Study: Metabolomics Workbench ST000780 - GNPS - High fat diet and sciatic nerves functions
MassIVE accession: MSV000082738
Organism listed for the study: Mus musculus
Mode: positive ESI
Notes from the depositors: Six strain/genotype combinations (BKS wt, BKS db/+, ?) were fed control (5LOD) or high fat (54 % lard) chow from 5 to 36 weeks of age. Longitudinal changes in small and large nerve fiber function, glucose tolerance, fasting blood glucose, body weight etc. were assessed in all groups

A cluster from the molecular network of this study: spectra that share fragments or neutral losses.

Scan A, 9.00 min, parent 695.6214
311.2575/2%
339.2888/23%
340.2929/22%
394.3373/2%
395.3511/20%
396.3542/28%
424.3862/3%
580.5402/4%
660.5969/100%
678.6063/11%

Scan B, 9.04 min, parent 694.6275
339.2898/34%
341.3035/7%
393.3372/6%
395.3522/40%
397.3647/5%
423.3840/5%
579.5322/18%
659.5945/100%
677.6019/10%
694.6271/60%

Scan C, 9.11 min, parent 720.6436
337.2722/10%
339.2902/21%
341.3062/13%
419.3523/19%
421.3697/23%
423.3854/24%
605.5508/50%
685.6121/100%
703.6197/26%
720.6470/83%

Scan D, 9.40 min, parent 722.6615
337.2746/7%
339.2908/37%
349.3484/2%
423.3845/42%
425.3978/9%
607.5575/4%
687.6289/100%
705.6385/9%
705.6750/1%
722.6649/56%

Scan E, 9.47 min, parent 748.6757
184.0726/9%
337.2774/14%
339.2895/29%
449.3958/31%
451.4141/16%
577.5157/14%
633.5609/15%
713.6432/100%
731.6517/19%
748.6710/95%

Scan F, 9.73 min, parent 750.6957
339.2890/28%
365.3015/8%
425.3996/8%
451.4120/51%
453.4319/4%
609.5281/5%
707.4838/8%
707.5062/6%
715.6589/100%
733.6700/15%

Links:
D vs B: delta m/z 28.0340, +C2H4
F vs D: delta m/z 28.0342, +C2H4
E vs D: delta m/z 26.0142, +C2H2
C vs B: delta m/z 26.0161, +C2H2
A vs B: delta m/z 0.9939, +N -CH

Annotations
D: Lipid: DG 18:1_24:1 (C45H84O5, [M+NH4]+).
B: Level 3: C43H80O5 | [M+NH4]+ | DG 18:1_22:1 or isomer.
F: diacylglycerol; DG 18:1_26:1; C47H88O5; [M+NH4]+. Double-bond positions are not determined.
E: [M+NH4]+ of DG 44:3, C47H86O5 (rule-based lipid annotation). Only the total of carbons and double bonds is known.
C: analog of B with +C2H2: C45H82O5 as [M+NH4]+ (level 3). Reads as C2H2 more (two carbons and a double bond).
A: analog of B with +N -CH: C42H79NO5 as [M+NH4]+ (level 3).
